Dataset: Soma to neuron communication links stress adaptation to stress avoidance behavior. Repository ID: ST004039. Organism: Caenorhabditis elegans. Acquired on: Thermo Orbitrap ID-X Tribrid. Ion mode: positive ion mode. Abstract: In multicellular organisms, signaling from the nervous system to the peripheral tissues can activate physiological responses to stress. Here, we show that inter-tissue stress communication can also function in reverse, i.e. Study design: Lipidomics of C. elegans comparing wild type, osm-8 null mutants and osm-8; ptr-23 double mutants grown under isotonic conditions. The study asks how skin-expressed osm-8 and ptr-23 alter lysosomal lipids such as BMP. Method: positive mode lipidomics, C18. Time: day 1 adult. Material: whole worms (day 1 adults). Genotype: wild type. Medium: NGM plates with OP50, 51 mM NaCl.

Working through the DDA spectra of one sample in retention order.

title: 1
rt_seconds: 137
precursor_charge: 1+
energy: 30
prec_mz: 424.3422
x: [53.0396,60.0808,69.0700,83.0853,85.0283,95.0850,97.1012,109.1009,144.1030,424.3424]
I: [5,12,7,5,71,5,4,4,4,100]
ion: [null,"C3H10N+","C5H9+","C6H11+","C4H5O2+","C7H11+","C7H13+","C8H13+",null,"C25H46NO4+ (precursor)"]
Interpretation: The ion is C25H46NO4+. Likely class: Fatty Acyls.

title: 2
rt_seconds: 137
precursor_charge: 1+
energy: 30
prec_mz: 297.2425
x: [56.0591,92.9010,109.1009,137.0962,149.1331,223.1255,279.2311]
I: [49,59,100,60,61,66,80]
ion: [null,null,"C8H13+ loss of C10H20O3","C9H13O+ loss of C9H20O2","C11H17+ loss of C7H16O3",null,"C18H31O2+ loss of H2O"]
Interpretation: The ion is C18H33O3+.

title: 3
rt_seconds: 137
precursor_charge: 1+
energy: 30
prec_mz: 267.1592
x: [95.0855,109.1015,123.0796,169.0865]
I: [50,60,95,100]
ion: ["C7H11+ loss of C8H12O4","C8H13+ loss of C7H10O4","C8H11O+ loss of C7H12O3","C9H13O3+ loss of C6H10O"]
Interpretation: The ion is C15H23O4+.
Candidates for C15H22O4 [M+H]+, with the chance of each: CCC(C)(C)C(=O)OC1C2CC3C1OC(=O)C3(C)C2 (0.26); COC(=O)C1CC=CC1C1COC2(CCCCC2)O1 (0.04); none of these (0.70)

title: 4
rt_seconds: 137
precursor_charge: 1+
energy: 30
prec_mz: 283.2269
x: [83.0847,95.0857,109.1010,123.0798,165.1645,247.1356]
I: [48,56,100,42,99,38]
ion: ["C6H11+","C7H11+ loss of C10H20O3","C8H13+ loss of C9H18O3","C8H11O+ loss of C9H20O2",null,null]
Interpretation: The ion is C17H31O3+.

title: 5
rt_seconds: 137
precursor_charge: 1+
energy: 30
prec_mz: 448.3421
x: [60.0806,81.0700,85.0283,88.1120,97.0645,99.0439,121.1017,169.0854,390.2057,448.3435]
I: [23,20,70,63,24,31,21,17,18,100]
ion: ["C3H10N+","C6H9+","C4H5O2+","C5H14N+","C6H9O+","C5H7O2+","C9H13+","C9H13O3+",null,"C27H46NO4+ (precursor)"]
Interpretation: The ion is C27H46NO4+.

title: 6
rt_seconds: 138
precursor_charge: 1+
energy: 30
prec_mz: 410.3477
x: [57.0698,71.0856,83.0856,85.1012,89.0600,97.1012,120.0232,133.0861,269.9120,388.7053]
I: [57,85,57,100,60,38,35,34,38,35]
ion: ["C4H9+","C5H11+","C6H11+","C6H13+",null,"C7H13+",null,null,null,null]
Interpretation: Ion C21H48NO6+, likely [M+NH4]+ of C21H44O6; structure open. Likely class: Organooxygen compounds.
Candidates for C21H44O6 [M+NH4]+, with the chance of each: CCCCCCCCCCOCC(C)OCCOCCOCCOCCO (in silico) (0.09); CCCCCCCCCCOCCCOCCOCCOCCOCCO (in silico) (0.05); none of these (0.86)

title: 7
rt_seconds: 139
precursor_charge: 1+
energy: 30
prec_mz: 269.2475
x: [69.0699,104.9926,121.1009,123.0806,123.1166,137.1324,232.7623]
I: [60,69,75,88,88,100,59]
ion: ["C5H9+",null,"C9H13+ loss of C8H20O2","C8H11O+ loss of C9H22O","C9H15+ loss of C8H18O2","C10H17+ loss of C7H16O2",null]
Interpretation: The ion is C17H33O2+.

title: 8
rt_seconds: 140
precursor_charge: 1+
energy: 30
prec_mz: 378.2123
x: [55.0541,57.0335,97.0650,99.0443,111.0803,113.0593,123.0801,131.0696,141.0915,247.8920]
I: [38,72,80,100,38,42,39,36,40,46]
ion: ["C4H7+","C3H5O+","C6H9O+","C5H7O2+","C7H11O+","C6H9O2+","C8H11O+","C6H11O3+","C8H13O2+",null]
Interpretation: Ion C17H32NO8+, likely [M+NH4]+ of C17H28O8; structure open.
Candidates for C17H28O8 [M+NH4]+, with the chance of each: C(OCC(COCC1CO1)(COCC1CO1)COCC1CO1)C1CO1 (0.29); CCC(=O)OCC(COC(=O)CC)(COC(=O)CC)COC(=O)CC (0.05); none of these (0.66)
